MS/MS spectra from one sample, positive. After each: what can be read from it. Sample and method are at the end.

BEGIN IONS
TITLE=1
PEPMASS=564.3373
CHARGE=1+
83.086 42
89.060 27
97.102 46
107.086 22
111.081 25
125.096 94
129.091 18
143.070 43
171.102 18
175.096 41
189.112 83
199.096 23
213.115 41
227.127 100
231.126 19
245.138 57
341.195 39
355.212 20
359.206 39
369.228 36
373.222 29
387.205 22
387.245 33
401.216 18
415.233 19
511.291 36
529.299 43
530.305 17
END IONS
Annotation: Composition C27H50NO11+; not identified further. Confidence 1.00. Observed at 4.5 min.
Fragment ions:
- m/z 83.086 C6H11+
- m/z 89.060 C4H9O2+
- m/z 97.102 C7H13+
- m/z 107.086 C8H11+
- m/z 111.081 C7H11O+
- m/z 125.096 C8H13O+
- m/z 129.091 C7H13O2+
- m/z 143.070 C7H11O3+
- m/z 171.102 C9H15O3+
- m/z 175.096 C8H15O4+
- m/z 189.112 C9H17O4+
- m/z 199.096 C10H15O4+
- m/z 213.115 C14H15NO+•
- m/z 227.127 C12H19O4+
- m/z 231.126 C14H17NO2+•
- m/z 245.138 C12H21O5+
- m/z 341.195 C18H29O6+
- m/z 355.212 C19H31O6+
- m/z 359.206 C18H31O7+
- m/z 369.228 C20H33O6+
- m/z 373.222 C19H33O7+
- m/z 401.216 C20H33O8+
- m/z 415.233 C21H35O8+
- m/z 511.291 C27H43O9+ (2 H2O + NH3 lost)
- m/z 529.299 C27H45O10+ (H2O + NH3 lost)

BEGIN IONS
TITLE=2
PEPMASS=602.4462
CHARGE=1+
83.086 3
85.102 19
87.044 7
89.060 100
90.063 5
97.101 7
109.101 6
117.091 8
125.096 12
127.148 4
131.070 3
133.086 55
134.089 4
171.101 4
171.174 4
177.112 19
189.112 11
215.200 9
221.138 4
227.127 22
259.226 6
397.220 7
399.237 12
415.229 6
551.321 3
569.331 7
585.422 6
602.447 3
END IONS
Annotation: Ion C29H64NO11+, likely [M+NH4]+ of C29H60O11; structure open. Confidence 0.99. Observed at 5.1 min.
Fragment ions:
- m/z 85.102 C6H13+
- m/z 87.044 C4H7O2+
- m/z 89.060 C4H9O2+
- m/z 97.101 C7H13+
- m/z 109.101 C8H13+
- m/z 117.091 C6H13O2+
- m/z 125.096 C8H13O+
- m/z 177.112 C8H17O4+
- m/z 189.112 C9H17O4+
- m/z 215.200 C13H27O2+
- m/z 221.138 C10H21O5+
- m/z 227.127 C12H19O4+
- m/z 259.226 C15H31O3+
- m/z 585.422 C29H61O11+ (NH3 lost)
- m/z 602.447 C29H64NO11+ (precursor)
Structure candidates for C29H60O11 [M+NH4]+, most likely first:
- CCCCCCCCCOCCOCCOCCOCCOCCOCCOCCOCCOCCOCCO 49%
- none of these 51%

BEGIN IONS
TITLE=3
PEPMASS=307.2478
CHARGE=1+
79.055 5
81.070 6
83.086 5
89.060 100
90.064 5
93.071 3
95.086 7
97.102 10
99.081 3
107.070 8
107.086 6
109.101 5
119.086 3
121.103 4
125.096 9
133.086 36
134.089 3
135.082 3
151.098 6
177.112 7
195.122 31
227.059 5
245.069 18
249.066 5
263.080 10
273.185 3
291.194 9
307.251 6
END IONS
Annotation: Ion C16H35O5+, likely [M+H]+ of C16H34O5; structure open. Likely class: Organooxygen compounds. Confidence 0.98. Observed at 4.8 min.
Fragment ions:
- m/z 79.055 C6H7+
- m/z 81.070 C6H9+
- m/z 83.086 C6H11+
- m/z 89.060 C4H9O2+
- m/z 95.086 C7H11+
- m/z 97.102 C7H13+
- m/z 107.070 C4H11O3+
- m/z 107.086 C8H11+
- m/z 109.101 C8H13+
- m/z 125.096 C8H13O+
- m/z 177.112 C8H17O4+
- m/z 195.122 C8H19O5+
- m/z 307.251 C16H35O5+ (precursor)
Structure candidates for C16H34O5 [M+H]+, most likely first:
- CCCCCCCCOCCOCCOCCOCCO 34%
- none of these 66%

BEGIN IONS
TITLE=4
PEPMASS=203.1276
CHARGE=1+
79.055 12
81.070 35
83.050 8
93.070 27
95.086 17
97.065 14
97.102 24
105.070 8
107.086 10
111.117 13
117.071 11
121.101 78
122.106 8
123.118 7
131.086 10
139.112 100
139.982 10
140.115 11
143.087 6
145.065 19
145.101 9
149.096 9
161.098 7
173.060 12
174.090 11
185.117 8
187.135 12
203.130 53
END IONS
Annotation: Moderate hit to Sebacic acid, O=C(O)CCCCCCCCC(=O)O; C10H18O4 as [M+H]+. The formula is firmer than the structure. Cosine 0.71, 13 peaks. Observed at 3.3 min.
Fragment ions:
- m/z 79.055 C6H7+
- m/z 81.070 C6H9+
- m/z 83.050 C5H7O+
- m/z 93.070 C7H9+
- m/z 95.086 C7H11+
- m/z 97.065 C6H9O+
- m/z 97.102 C7H13+
- m/z 107.086 C8H11+ (C2H8O4 lost)
- m/z 111.117 C8H15+ (C2H4O4 lost)
- m/z 121.101 C9H13+ (CH6O4 lost)
- m/z 131.086 C10H11+ (H8O4 lost)
- m/z 139.112 C9H15O+ (CH2O2 + H2O lost)
- m/z 149.096 C10H13O+ (3 H2O lost)
- m/z 203.130 C10H19O4+ (precursor)

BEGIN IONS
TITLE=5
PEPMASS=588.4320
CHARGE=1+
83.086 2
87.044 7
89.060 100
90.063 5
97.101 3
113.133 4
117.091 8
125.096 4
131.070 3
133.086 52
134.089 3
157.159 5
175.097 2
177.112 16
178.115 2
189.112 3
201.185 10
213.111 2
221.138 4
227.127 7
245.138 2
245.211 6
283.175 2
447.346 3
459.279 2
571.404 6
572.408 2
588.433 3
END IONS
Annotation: Ion C28H62NO11+, likely [M+NH4]+ of C28H58O11; structure open. Likely class: Organooxygen compounds. Confidence 0.99. Observed at 4.8 min.
Fragment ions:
- m/z 87.044 C4H7O2+
- m/z 89.060 C4H9O2+
- m/z 117.091 C6H13O2+
- m/z 157.159 C10H21O+
- m/z 177.112 C8H17O4+
- m/z 201.185 C12H25O2+
- m/z 227.127 C12H19O4+
- m/z 245.211 C14H29O3+
- m/z 571.404 C28H59O11+ (NH3 lost)
- m/z 588.433 C28H62NO11+ (precursor)
Structure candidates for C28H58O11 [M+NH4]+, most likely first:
- CCCCCCCCOCCOCCOCCOCCOCCOCCOCCOCCOCCOCCO 44%
- none of these 56%

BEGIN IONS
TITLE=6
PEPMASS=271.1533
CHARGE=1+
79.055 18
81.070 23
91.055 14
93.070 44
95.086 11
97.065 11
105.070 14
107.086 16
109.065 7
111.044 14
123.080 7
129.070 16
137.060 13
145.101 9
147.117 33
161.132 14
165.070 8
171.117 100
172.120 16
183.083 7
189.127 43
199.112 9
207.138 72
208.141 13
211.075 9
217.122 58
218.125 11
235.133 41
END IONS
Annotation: Composition C14H23O5+; not identified further. Confidence 0.99. Observed at 3.4 min.
Fragment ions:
- m/z 79.055 C6H7+
- m/z 81.070 C6H9+
- m/z 91.055 C7H7+
- m/z 93.070 C7H9+
- m/z 95.086 C7H11+
- m/z 97.065 C6H9O+
- m/z 105.070 C8H9+
- m/z 107.086 C8H11+
- m/z 109.065 C7H9O+
- m/z 111.044 C6H7O2+
- m/z 123.080 C8H11O+
- m/z 129.070 C10H9+
- m/z 137.060 C8H9O2+
- m/z 145.101 C11H13+
- m/z 147.117 C11H15+
- m/z 161.132 C12H17+
- m/z 171.117 C13H15+
- m/z 189.127 C13H17O+ (CH6O4 lost)
- m/z 199.112 C14H15O+ (H8O4 lost)
- m/z 207.138 C13H19O2+ (CH2O2 + H2O lost)
- m/z 217.122 C14H17O2+ (3 H2O lost)
- m/z 235.133 C14H19O3+ (2 H2O lost)

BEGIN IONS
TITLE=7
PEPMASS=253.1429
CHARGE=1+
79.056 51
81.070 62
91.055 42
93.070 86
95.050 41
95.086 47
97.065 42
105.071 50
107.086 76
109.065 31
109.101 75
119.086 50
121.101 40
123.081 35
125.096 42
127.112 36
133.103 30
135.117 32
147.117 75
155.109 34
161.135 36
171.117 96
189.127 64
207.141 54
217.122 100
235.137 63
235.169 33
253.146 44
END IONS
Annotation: Composition C14H21O4+; not identified further. Confidence 1.00. Observed at 3.5 min.
Fragment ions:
- m/z 81.070 C6H9+
- m/z 91.055 C7H7+
- m/z 93.070 C7H9+
- m/z 95.086 C7H11+
- m/z 97.065 C6H9O+
- m/z 107.086 C8H11+
- m/z 109.065 C7H9O+
- m/z 109.101 C8H13+
- m/z 119.086 C9H11+
- m/z 121.101 C9H13+
- m/z 123.081 C8H11O+
- m/z 125.096 C8H13O+
- m/z 127.112 C8H15O+
- m/z 135.117 C10H15+
- m/z 147.117 C11H15+
- m/z 171.117 C13H15+ (CH6O4 lost)
- m/z 189.127 C13H17O+ (CH2O2 + H2O lost)
- m/z 217.122 C14H17O2+ (2 H2O lost)
- m/z 253.146 C14H21O4+ (precursor)

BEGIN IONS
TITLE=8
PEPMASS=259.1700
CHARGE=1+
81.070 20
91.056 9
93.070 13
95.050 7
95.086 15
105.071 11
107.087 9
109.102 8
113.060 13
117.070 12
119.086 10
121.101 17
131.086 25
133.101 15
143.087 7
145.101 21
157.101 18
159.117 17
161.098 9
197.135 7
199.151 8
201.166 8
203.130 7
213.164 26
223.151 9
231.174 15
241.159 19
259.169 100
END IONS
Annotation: Composition C17H23O2+; not identified further. Confidence 1.00. Observed at 4.2 min.
Fragment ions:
- m/z 81.070 C6H9+
- m/z 93.070 C7H9+
- m/z 95.086 C7H11+
- m/z 105.071 C8H9+
- m/z 113.060 C6H9O2+
- m/z 117.070 C9H9+
- m/z 119.086 C9H11+
- m/z 121.101 C9H13+
- m/z 131.086 C10H11+
- m/z 145.101 C11H13+
- m/z 157.101 C12H13+
- m/z 159.117 C12H15+
- m/z 213.164 C16H21+ (CH2O2 lost)
- m/z 231.174 C16H23O+ (CO lost)
- m/z 241.159 C17H21O+ (H2O lost)
- m/z 259.169 C17H23O2+ (precursor)

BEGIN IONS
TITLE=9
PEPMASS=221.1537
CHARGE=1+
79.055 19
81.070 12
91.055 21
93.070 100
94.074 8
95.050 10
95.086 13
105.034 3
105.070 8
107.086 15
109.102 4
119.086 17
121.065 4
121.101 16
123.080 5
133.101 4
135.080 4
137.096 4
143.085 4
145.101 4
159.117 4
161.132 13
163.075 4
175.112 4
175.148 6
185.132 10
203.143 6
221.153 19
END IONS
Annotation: Composition C14H21O2+; not identified further. Confidence 1.00. Observed at 3.8 min.
Fragment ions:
- m/z 79.055 C6H7+
- m/z 81.070 C6H9+
- m/z 91.055 C7H7+
- m/z 93.070 C7H9+
- m/z 95.050 C6H7O+
- m/z 95.086 C7H11+
- m/z 105.070 C8H9+
- m/z 107.086 C8H11+
- m/z 119.086 C9H11+
- m/z 121.065 C8H9O+
- m/z 121.101 C9H13+
- m/z 123.080 C8H11O+ (C6H10O lost)
- m/z 137.096 C9H13O+ (C5H8O lost)
- m/z 161.132 C12H17+ (C2H4O2 lost)
- m/z 163.075 C10H11O2+ (C4H10 lost)
- m/z 175.148 C13H19+ (CH2O2 lost)
- m/z 185.132 C14H17+ (2 H2O lost)
- m/z 203.143 C14H19O+ (H2O lost)
- m/z 221.153 C14H21O2+ (precursor)

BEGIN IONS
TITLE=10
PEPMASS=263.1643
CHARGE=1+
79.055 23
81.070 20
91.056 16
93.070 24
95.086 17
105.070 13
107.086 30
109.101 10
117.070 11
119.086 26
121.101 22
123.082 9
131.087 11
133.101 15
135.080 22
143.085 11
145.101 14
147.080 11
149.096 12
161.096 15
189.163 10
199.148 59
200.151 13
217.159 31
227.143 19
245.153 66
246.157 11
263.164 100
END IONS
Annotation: Composition C16H23O3+; not identified further. Confidence 1.00. Observed at 3.9 min.
Fragment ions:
- m/z 79.055 C6H7+
- m/z 81.070 C6H9+
- m/z 93.070 C7H9+
- m/z 95.086 C7H11+
- m/z 105.070 C8H9+
- m/z 107.086 C8H11+
- m/z 109.101 C8H13+
- m/z 117.070 C9H9+
- m/z 119.086 C9H11+
- m/z 121.101 C9H13+
- m/z 135.080 C9H11O+
- m/z 143.085 C11H11+
- m/z 145.101 C11H13+
- m/z 147.080 C10H11O+
- m/z 149.096 C10H13O+
- m/z 161.096 C11H13O+
- m/z 189.163 C14H21+ (C2H2O3 lost)
- m/z 199.148 C15H19+ (CH2O2 + H2O lost)
- m/z 217.159 C15H21O+ (CH2O2 lost)
- m/z 227.143 C16H19O+ (2 H2O lost)
- m/z 245.153 C16H21O2+ (H2O lost)
- m/z 263.164 C16H23O3+ (precursor)

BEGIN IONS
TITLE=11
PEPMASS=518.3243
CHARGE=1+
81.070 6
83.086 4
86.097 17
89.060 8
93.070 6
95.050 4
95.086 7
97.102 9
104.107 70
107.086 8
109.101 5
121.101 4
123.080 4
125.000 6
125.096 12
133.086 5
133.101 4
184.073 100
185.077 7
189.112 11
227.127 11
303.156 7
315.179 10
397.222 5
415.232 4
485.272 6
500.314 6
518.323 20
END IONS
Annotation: lysophosphatidylcholine; LPC 18:3; C26H48NO7P; [M+H]+. Observed at 5.0 min.
Fragment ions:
- m/z 81.070 C6H9+
- m/z 86.097 C5H12N+
- m/z 93.070 C7H9+
- m/z 95.086 C7H11+
- m/z 97.102 C7H13+
- m/z 104.107 C5H14NO+
- m/z 107.086 C8H11+
- m/z 109.101 C8H13+
- m/z 121.101 C9H13+
- m/z 125.000 C2H6O4P+
- m/z 125.096 C8H13O+
- m/z 184.073 C5H15NO4P+
- m/z 189.112 C9H17O4+
- m/z 227.127 C12H19O4+
- m/z 303.156 C11H28O7P+
- m/z 500.314 C26H47NO6P+ (H2O lost)
- m/z 518.323 C26H49NO7P+ (precursor)

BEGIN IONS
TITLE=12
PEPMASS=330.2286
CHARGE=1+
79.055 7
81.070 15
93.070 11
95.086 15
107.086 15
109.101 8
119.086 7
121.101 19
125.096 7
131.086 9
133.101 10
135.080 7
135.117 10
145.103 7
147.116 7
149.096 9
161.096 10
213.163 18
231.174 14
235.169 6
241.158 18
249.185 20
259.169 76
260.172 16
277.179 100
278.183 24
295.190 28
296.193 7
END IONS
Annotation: Ion C17H32NO5+, likely [M+NH4]+ of C17H28O5; structure open. Confidence 0.87. Observed at 4.2 min.
Fragment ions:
- m/z 79.055 C6H7+
- m/z 81.070 C6H9+
- m/z 93.070 C7H9+
- m/z 95.086 C7H11+
- m/z 107.086 C8H11+
- m/z 109.101 C8H13+
- m/z 119.086 C9H11+
- m/z 121.101 C9H13+
- m/z 125.096 C8H13O+
- m/z 131.086 C10H11+
- m/z 135.080 C9H11O+
- m/z 135.117 C10H15+
- m/z 147.116 C11H15+
- m/z 149.096 C10H13O+
- m/z 161.096 C11H13O+
- m/z 213.163 C16H21+
- m/z 231.174 C16H23O+ (CH9NO4 lost)
- m/z 235.169 C15H23O2+ (C2H9NO3 lost)
- m/z 241.158 C17H21O+ (H11NO4 lost)
- m/z 249.185 C16H25O2+ (CH7NO3 lost)
- m/z 259.169 C17H23O2+ (H9NO3 lost)
- m/z 277.179 C17H25O3+ (2 H2O + NH3 lost)
- m/z 295.190 C17H27O4+ (H2O + NH3 lost)

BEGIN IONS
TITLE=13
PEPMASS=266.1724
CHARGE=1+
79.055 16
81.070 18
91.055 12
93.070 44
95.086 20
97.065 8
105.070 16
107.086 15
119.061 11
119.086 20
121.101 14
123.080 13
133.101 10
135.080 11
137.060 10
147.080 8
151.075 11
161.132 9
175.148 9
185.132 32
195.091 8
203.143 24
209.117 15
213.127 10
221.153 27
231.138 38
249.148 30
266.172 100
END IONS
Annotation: Composition C13H25NNaO3+; not identified further. Another ion of the same compound would help confirm this. Confidence 0.97. Observed at 3.8 min.
Fragment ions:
- m/z 79.055 C6H7+
- m/z 81.070 C6H9+
- m/z 91.055 C7H7+
- m/z 93.070 C7H9+
- m/z 95.086 C7H11+
- m/z 97.065 C6H9O+
- m/z 105.070 C8H9+
- m/z 107.086 C8H11+
- m/z 119.086 C9H11+
- m/z 121.101 C9H13+
- m/z 123.080 C8H11O+
- m/z 135.080 C9H11O+
- m/z 137.060 C8H9O2+
- m/z 147.080 C10H11O+
- m/z 161.132 C12H17+
- m/z 175.148 C13H19+ (H6NNaO3 lost)
- m/z 266.172 C13H25NNaO3+ (precursor)

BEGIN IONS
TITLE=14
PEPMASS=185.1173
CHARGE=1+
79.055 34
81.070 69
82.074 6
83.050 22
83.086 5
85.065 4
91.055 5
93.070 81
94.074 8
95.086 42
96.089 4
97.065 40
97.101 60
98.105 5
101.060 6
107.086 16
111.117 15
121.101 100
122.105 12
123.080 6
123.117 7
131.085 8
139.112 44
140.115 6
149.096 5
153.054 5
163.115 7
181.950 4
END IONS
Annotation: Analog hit: Allyl hexanoate | C=CCOC(=O)CCCCC | [M+H]+ | delta +27.9949 | +CO. So [M+H]+ of C10H16O3. The scaffold is a hypothesis. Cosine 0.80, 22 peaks. Observed at 3.2 min.
Fragment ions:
- m/z 79.055 C6H7+
- m/z 81.070 C6H9+
- m/z 83.050 C5H7O+
- m/z 83.086 C6H11+
- m/z 85.065 C5H9O+
- m/z 91.055 C7H7+ (C3H10O3 lost)
- m/z 93.070 C7H9+ (C3H8O3 lost)
- m/z 95.086 C7H11+ (C3H6O3 lost)
- m/z 97.065 C6H9O+ (C4H8O2 lost)
- m/z 97.101 C7H13+ (C3H4O3 lost)
- m/z 101.060 C5H9O2+ (C5H8O lost)
- m/z 111.117 C8H15+ (C2H2O3 lost)
- m/z 121.101 C9H13+ (CH2O2 + H2O lost)
- m/z 123.080 C8H11O+ (C2H6O2 lost)
- m/z 139.112 C9H15O+ (CH2O2 lost)
- m/z 149.096 C10H13O+ (2 H2O lost)

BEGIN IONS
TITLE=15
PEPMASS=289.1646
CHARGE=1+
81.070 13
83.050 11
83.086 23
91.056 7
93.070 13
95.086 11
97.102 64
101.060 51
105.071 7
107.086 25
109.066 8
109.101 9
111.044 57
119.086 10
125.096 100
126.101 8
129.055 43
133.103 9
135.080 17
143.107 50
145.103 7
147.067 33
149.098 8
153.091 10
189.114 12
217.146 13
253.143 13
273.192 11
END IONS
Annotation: Composition C14H25O6+; not identified further. Confidence 0.99. Observed at 3.7 min.
Fragment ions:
- m/z 81.070 C6H9+
- m/z 83.050 C5H7O+
- m/z 83.086 C6H11+
- m/z 93.070 C7H9+
- m/z 95.086 C7H11+
- m/z 97.102 C7H13+
- m/z 101.060 C5H9O2+
- m/z 107.086 C8H11+
- m/z 109.101 C8H13+
- m/z 111.044 C6H7O2+
- m/z 119.086 C9H11+
- m/z 125.096 C8H13O+
- m/z 129.055 C6H9O3+
- m/z 135.080 C9H11O+
- m/z 143.107 C8H15O2+
- m/z 153.091 C9H13O2+
- m/z 253.143 C14H21O4+ (2 H2O lost)

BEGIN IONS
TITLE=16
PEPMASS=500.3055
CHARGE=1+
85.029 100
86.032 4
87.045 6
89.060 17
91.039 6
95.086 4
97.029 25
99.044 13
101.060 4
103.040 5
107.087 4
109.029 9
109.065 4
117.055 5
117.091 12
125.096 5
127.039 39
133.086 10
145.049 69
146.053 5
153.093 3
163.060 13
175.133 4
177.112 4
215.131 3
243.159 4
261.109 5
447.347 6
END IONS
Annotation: Ion C22H46NO11+, likely [M+NH4]+ of C22H42O11; structure open. Confidence 0.95. Observed at 3.8 min.
Fragment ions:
- m/z 85.029 C4H5O2+
- m/z 87.045 C4H7O2+
- m/z 89.060 C4H9O2+
- m/z 91.039 C3H7O3+
- m/z 97.029 C5H5O2+
- m/z 99.044 C5H7O2+
- m/z 109.029 C6H5O2+
- m/z 109.065 C7H9O+
- m/z 117.055 C5H9O3+
- m/z 117.091 C6H13O2+
- m/z 125.096 C8H13O+
- m/z 127.039 C6H7O3+
- m/z 145.049 C6H9O4+
- m/z 163.060 C6H11O5+
- m/z 175.133 C9H19O3+
- m/z 243.159 C13H23O4+

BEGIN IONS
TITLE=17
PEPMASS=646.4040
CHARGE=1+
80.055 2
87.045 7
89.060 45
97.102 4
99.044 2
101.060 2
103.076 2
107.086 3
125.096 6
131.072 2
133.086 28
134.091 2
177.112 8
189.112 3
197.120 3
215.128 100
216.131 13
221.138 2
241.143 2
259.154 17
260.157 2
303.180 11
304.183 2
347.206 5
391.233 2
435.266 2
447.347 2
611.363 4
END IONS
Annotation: Ion C29H60NO14+, likely [M+NH4]+ of C29H56O14; structure open. Confidence 0.97. Observed at 3.5 min.
Fragment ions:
- m/z 87.045 C4H7O2+
- m/z 89.060 C4H9O2+
- m/z 97.102 C7H13+
- m/z 125.096 C8H13O+
- m/z 177.112 C8H17O4+
- m/z 215.128 C11H19O4+
- m/z 259.154 C13H23O5+
- m/z 303.180 C15H27O6+
- m/z 347.206 C17H31O7+
- m/z 611.363 C29H55O13+ (H2O + NH3 lost)
Structure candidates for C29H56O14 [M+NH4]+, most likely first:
- O=C(O)CCCCCCCC(=O)OCCOCCOCCOCCOCCOCCOCCOCCOCCOCCO (in silico) 16%
- none of these 84%

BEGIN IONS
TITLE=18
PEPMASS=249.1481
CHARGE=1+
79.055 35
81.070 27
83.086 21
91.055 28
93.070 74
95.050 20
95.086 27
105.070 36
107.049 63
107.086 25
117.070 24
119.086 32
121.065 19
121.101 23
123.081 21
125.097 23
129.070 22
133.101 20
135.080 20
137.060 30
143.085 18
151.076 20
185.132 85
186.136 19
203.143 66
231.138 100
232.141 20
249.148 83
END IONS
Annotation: Composition C15H21O3+; not identified further. Confidence 1.00. Observed at 3.7 min.
Fragment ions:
- m/z 79.055 C6H7+
- m/z 81.070 C6H9+
- m/z 83.086 C6H11+
- m/z 91.055 C7H7+
- m/z 93.070 C7H9+
- m/z 95.050 C6H7O+
- m/z 95.086 C7H11+
- m/z 105.070 C8H9+
- m/z 107.049 C7H7O+
- m/z 107.086 C8H11+
- m/z 117.070 C9H9+
- m/z 119.086 C9H11+
- m/z 121.065 C8H9O+
- m/z 121.101 C9H13+
- m/z 123.081 C8H11O+
- m/z 125.097 C8H13O+
- m/z 129.070 C10H9+
- m/z 135.080 C9H11O+
- m/z 137.060 C8H9O2+
- m/z 143.085 C11H11+
- m/z 151.076 C9H11O2+ (C6H10O lost)
- m/z 185.132 C14H17+ (CH2O2 + H2O lost)
- m/z 203.143 C14H19O+ (CH2O2 lost)
- m/z 231.138 C15H19O2+ (H2O lost)
- m/z 249.148 C15H21O3+ (precursor)

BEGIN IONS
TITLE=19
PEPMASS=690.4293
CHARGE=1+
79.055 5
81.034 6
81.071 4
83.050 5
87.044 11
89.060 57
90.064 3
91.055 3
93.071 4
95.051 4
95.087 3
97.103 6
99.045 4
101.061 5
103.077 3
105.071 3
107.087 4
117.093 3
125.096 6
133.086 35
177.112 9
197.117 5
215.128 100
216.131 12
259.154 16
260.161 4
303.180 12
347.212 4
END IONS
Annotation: Ion C31H64NO15+, likely [M+NH4]+ of C31H60O15; structure open. Confidence 0.94. Observed at 3.6 min.
Fragment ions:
- m/z 79.055 C6H7+
- m/z 81.034 C5H5O+
- m/z 83.050 C5H7O+
- m/z 87.044 C4H7O2+
- m/z 89.060 C4H9O2+
- m/z 125.096 C8H13O+
- m/z 177.112 C8H17O4+
- m/z 197.117 C11H17O3+
- m/z 215.128 C11H19O4+
- m/z 259.154 C13H23O5+
- m/z 303.180 C15H27O6+
Structure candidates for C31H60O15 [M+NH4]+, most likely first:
- O=C(O)CCCCCCCC(=O)OCCOCCOCCOCCOCCOCCOCCOCCOCCOCCOCCO (in silico) 20%
- none of these 80%

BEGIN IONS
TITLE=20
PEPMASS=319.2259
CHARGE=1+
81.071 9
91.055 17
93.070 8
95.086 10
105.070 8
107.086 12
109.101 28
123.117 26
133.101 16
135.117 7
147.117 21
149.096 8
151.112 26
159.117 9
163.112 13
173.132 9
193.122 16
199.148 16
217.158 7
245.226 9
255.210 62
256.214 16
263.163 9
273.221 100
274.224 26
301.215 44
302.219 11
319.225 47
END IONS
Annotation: Composition C20H31O3+; not identified further. Likely class: Prenol lipids. Confidence 1.00. Observed at 4.5 min.
Fragment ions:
- m/z 91.055 C7H7+
- m/z 93.070 C7H9+
- m/z 95.086 C7H11+
- m/z 105.070 C8H9+
- m/z 107.086 C8H11+
- m/z 109.101 C8H13+
- m/z 123.117 C9H15+
- m/z 135.117 C10H15+
- m/z 147.117 C11H15+
- m/z 149.096 C10H13O+
- m/z 151.112 C10H15O+
- m/z 159.117 C12H15+
- m/z 163.112 C11H15O+
- m/z 173.132 C13H17+
- m/z 193.122 C12H17O2+
- m/z 199.148 C15H19+
- m/z 217.158 C15H21O+
- m/z 245.226 C18H29+ (C2H2O3 lost)
- m/z 255.210 C19H27+ (CH2O2 + H2O lost)
- m/z 263.163 C16H23O3+ (C4H8 lost)
- m/z 273.221 C19H29O+ (CH2O2 lost)
- m/z 301.215 C20H29O2+ (H2O lost)
- m/z 319.225 C20H31O3+ (precursor)

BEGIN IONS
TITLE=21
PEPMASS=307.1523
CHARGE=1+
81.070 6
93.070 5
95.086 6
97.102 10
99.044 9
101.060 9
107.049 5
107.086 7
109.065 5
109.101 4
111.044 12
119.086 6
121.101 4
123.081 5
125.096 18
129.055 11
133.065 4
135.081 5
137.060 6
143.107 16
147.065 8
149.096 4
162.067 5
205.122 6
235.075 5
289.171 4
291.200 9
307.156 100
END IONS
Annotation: Composition C17H23O5+; not identified further. Possibly formed in the source. Confidence 0.94. Observed at 3.6 min.
Fragment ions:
- m/z 81.070 C6H9+
- m/z 93.070 C7H9+
- m/z 95.086 C7H11+
- m/z 97.102 C7H13+
- m/z 99.044 C5H7O2+
- m/z 101.060 C5H9O2+
- m/z 107.049 C7H7O+
- m/z 107.086 C8H11+
- m/z 109.065 C7H9O+
- m/z 109.101 C8H13+
- m/z 111.044 C6H7O2+
- m/z 119.086 C9H11+
- m/z 121.101 C9H13+
- m/z 123.081 C8H11O+
- m/z 125.096 C8H13O+
- m/z 129.055 C6H9O3+
- m/z 133.065 C9H9O+
- m/z 135.081 C9H11O+
- m/z 137.060 C8H9O2+
- m/z 143.107 C8H15O2+
- m/z 147.065 C6H11O4+
- m/z 149.096 C10H13O+
- m/z 162.067 C10H10O2+•
- m/z 205.122 C13H17O2+
- m/z 307.156 C17H23O5+ (precursor)

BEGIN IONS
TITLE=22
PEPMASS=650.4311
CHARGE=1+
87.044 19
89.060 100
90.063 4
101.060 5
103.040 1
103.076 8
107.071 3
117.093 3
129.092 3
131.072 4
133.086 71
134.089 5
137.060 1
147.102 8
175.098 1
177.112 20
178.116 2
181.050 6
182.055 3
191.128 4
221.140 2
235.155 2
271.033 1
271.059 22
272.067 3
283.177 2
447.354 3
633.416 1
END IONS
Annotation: Ion C29H64NO14+, likely [M+NH4]+ of C29H60O14; structure open. Confidence 0.90. Observed at 3.0 min.
Fragment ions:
- m/z 87.044 C4H7O2+
- m/z 89.060 C4H9O2+
- m/z 101.060 C5H9O2+
- m/z 103.076 C5H11O2+
- m/z 147.102 C7H15O3+
- m/z 177.112 C8H17O4+
- m/z 181.050 C9H9O4+
- m/z 191.128 C9H19O4+

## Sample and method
Listed for the study as a whole: Homo sapiens, environmental samples
Instrument: Orbitrap (Q-Exactive)
Preparation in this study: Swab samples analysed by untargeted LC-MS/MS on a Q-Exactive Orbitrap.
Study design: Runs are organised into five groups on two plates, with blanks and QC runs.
Run details: material: swab
MassIVE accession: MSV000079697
